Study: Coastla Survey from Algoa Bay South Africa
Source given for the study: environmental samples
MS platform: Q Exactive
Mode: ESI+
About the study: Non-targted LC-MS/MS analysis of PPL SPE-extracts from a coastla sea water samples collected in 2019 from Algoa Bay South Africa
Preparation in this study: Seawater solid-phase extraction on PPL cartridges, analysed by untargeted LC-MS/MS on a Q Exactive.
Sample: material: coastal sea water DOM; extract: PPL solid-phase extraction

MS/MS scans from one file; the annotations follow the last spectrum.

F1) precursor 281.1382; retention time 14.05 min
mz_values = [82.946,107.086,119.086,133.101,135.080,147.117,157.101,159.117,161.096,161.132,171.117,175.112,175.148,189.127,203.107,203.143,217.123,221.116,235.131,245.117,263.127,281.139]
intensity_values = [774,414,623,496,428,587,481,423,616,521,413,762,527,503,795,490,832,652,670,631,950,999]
assignment = ["","C8H11+","C9H11+","C10H13+","C9H11O+","C11H15+","C12H13+","C12H15+","C11H13O+","C12H17+","C13H15+","C12H15O+","C13H19+","C13H17O+ (loss of C2H4O4)","C13H15O2+ (loss of C2H6O3)","C14H19O+ (loss of CH2O4)","C14H17O2+ (loss of CH2O2 + H2O)","","","C15H17O3+ (loss of 2 H2O)","C15H19O4+ (loss of H2O)","precursor"]
F2) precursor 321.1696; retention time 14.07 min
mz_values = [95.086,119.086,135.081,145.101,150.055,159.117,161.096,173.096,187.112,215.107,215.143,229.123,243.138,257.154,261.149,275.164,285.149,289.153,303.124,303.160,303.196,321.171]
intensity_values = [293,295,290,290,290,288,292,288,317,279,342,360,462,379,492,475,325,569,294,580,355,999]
assignment = ["C7H11+","C9H11+","C9H11O+","C11H13+","","C12H15+","C11H13O+","C12H13O+","C13H15O+","C14H15O2+","C15H19O+","C15H17O2+ (loss of C3H8O3)","C16H19O2+ (loss of C2H6O3)","C17H21O2+ (loss of CH2O2 + H2O)","C16H21O3+ (loss of C2H4O2)","C17H23O3+ (loss of CH2O2)","C18H21O3+ (loss of 2 H2O)","","","C18H23O4+ (loss of H2O)","","precursor"]
F3) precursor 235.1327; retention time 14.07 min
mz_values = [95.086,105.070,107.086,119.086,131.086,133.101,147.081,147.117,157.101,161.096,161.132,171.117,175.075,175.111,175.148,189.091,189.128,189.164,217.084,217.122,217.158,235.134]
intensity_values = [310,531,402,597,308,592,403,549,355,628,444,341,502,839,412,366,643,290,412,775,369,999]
assignment = ["C7H11+","C8H9+","C8H11+","C9H11+","C10H11+","C10H13+","C10H11O+ (loss of C4H8O2)","C11H15+ (loss of C3H4O3)","C12H13+ (loss of C2H6O3)","C11H13O+ (loss of C3H6O2)","C12H17+ (loss of C2H2O3)","C13H15+ (loss of CH2O2 + H2O)","C11H11O2+ (loss of C3H8O)","C12H15O+ (loss of C2H4O2)","","C12H13O2+ (loss of C2H6O)","C13H17O+ (loss of CH2O2)","","","C14H17O2+ (loss of H2O)","","precursor"]
F4) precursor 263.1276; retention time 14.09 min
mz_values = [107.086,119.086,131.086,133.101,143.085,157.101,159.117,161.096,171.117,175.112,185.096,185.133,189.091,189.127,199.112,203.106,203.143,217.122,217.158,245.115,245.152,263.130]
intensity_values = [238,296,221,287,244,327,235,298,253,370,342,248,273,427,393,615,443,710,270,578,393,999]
assignment = ["C8H11+","C9H11+","C10H11+","C10H13+","C11H11+","C12H13+","C12H15+","C11H13O+","C13H15+ (loss of C2H4O4)","C12H15O+ (loss of C3H4O3)","C13H13O+ (loss of C2H6O3)","C14H17+ (loss of CH2O4)","C12H13O2+ (loss of C3H6O2)","C13H17O+ (loss of C2H2O3)","C14H15O+ (loss of CH2O2 + H2O)","C13H15O2+ (loss of C2H4O2)","","C14H17O2+ (loss of CH2O2)","","","","precursor"]
F5) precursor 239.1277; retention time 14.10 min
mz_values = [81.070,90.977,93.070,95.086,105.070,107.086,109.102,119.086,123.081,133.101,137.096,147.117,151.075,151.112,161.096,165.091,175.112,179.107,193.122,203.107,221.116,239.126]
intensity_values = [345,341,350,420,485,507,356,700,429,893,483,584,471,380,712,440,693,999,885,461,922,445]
assignment = ["C6H9+","","C7H9+","C7H11+","C8H9+","C8H11+","C8H13+","C9H11+","C8H11O+","C10H13+","C9H13O+","C11H15+ (loss of C2H4O4)","C9H11O2+ (loss of C4H8O2)","C10H15O+ (loss of C3H4O3)","C11H13O+ (loss of C2H6O3)","C10H13O2+ (loss of C3H6O2)","C12H15O+ (loss of CH2O2 + H2O)","C11H15O2+ (loss of C2H4O2)","C12H17O2+ (loss of CH2O2)","C13H15O2+ (loss of 2 H2O)","","precursor"]
F6) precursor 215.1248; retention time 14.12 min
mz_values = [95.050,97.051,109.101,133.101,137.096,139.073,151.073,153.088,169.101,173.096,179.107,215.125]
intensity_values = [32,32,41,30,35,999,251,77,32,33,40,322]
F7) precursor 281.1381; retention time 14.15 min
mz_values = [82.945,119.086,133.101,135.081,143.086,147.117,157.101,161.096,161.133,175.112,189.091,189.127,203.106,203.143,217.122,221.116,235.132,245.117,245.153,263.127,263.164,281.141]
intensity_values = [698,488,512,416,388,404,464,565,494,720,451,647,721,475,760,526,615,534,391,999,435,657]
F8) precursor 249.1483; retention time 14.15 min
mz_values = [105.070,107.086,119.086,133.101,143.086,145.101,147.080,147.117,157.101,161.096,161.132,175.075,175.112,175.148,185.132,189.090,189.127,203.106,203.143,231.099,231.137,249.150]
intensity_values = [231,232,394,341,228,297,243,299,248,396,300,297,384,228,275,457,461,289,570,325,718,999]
assignment = ["C8H9+","C8H11+","C9H11+","C10H13+","C11H11+","C11H13+","C10H11O+","C11H15+","C12H13+ (loss of C3H8O3)","C11H13O+ (loss of C4H8O2)","C12H17+ (loss of C3H4O3)","C11H11O2+ (loss of C4H10O)","C12H15O+ (loss of C3H6O2)","C13H19+ (loss of C2H2O3)","C14H17+ (loss of CH2O2 + H2O)","C12H13O2+ (loss of C3H8O)","C13H17O+ (loss of C2H4O2)","C13H15O2+ (loss of C2H6O)","C14H19O+ (loss of CH2O2)","","C15H19O2+ (loss of H2O)","precursor"]
F9) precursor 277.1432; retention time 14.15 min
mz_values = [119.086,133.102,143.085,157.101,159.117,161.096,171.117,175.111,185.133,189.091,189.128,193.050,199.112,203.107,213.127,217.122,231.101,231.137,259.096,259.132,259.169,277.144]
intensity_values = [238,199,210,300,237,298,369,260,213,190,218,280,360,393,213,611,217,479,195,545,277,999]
assignment = ["C9H11+","C10H13+","C11H11+","C12H13+","C12H15+","C11H13O+","C13H15+","C12H15O+","C14H17+ (loss of C2H4O4)","C12H13O2+ (loss of C4H8O2)","C13H17O+ (loss of C3H4O3)","C10H9O4+ (loss of C6H12)","C14H15O+ (loss of C2H6O3)","C13H15O2+ (loss of C3H6O2)","C15H17O+ (loss of CH2O2 + H2O)","C14H17O2+ (loss of C2H4O2)","","C15H19O2+ (loss of CH2O2)","","","","precursor"]
F10) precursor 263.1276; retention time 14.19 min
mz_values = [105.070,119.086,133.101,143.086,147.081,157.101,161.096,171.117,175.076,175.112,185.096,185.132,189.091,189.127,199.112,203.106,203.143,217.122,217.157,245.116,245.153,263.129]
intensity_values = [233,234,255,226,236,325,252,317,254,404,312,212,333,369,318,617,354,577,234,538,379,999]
assignment = ["C8H9+","C9H11+","C10H13+","C11H11+","C10H11O+","C12H13+","C11H13O+","C13H15+ (loss of C2H4O4)","C11H11O2+ (loss of C4H8O2)","C12H15O+ (loss of C3H4O3)","C13H13O+ (loss of C2H6O3)","C14H17+ (loss of CH2O4)","C12H13O2+ (loss of C3H6O2)","C13H17O+ (loss of C2H2O3)","C14H15O+ (loss of CH2O2 + H2O)","C13H15O2+ (loss of C2H4O2)","","C14H17O2+ (loss of CH2O2)","","","","precursor"]
F11) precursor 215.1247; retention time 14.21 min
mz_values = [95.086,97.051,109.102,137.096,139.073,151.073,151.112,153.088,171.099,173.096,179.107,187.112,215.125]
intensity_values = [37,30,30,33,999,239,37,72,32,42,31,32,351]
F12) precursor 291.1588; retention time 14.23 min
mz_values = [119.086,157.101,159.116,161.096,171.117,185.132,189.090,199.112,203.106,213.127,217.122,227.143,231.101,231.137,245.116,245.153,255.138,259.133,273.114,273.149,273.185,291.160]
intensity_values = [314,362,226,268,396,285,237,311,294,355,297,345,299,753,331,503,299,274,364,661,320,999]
assignment = ["C9H11+","C12H13+","C12H15+","C11H13O+","C13H15+","C14H17+","","C14H15O+ (loss of C3H8O3)","C13H15O2+ (loss of C4H8O2)","C15H17O+ (loss of C2H6O3)","C14H17O2+ (loss of C3H6O2)","C16H19O+ (loss of CH2O2 + H2O)","","C15H19O2+ (loss of C2H4O2)","","C16H21O2+ (loss of CH2O2)","C17H19O2+ (loss of 2 H2O)","C16H19O3+ (loss of CH4O)","","C17H21O3+ (loss of H2O)","","precursor"]

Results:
F1 (281.1382): Ion C15H21O5+, likely [M+H]+ of C15H20O5; structure open.
F2 (321.1696): Ion formula C18H25O5+; adduct and structure open.
F3 (235.1327): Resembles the [M+H]+ spectrum of parthenolide (C=C1C(=O)OC2C1CCC(C)=CCCC1(C)OC21, m/z 249.1485); the precursor differs by -CH2. So [M+H]+ of C14H18O3. Treat the relationship as a lead only. Co-elutes with F1, which gives this ion as a fragment: possibly formed in the source.
F4 (263.1276): Ion formula C15H19O4+; adduct and structure open.
F5 (239.1277): Ion C13H19O4+, likely [M+H]+ of C13H18O4; structure open.
F6 (215.1248): Ion C7H15N6O2+, likely [M+H]+ of C7H14N6O2; structure open.
Ranked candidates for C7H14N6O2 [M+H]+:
  2-N,2-N-bis(methoxymethyl)-1,3,5-triazine-2,4,6-triamine, COCN(COC)c1nc(N)nc(N)n1, p=0.30
  2-N,4-N-bis(methoxymethyl)-1,3,5-triazine-2,4,6-triamine, COCNc1nc(N)nc(NCOC)n1, p=0.30
  something else, p=0.40
F7 (281.1381): No annotation.
F8 (249.1483): Ion formula C15H21O3+; adduct and structure open. Class: Prenol lipids.
F9 (277.1432): Ion formula C16H21O4+; adduct and structure open.
F10 (263.1276): Ion formula C15H19O4+; adduct and structure open.
F11 (215.1247): Ion C7H15N6O2+, likely [M+H]+ of C7H14N6O2; structure open.
Ranked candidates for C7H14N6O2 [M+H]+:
  2-N,2-N-bis(methoxymethyl)-1,3,5-triazine-2,4,6-triamine, COCN(COC)c1nc(N)nc(N)n1, p=0.30
  2-N,4-N-bis(methoxymethyl)-1,3,5-triazine-2,4,6-triamine, COCNc1nc(N)nc(NCOC)n1, p=0.30
  something else, p=0.40
F12 (291.1588): Ion formula C17H23O4+; adduct and structure open.
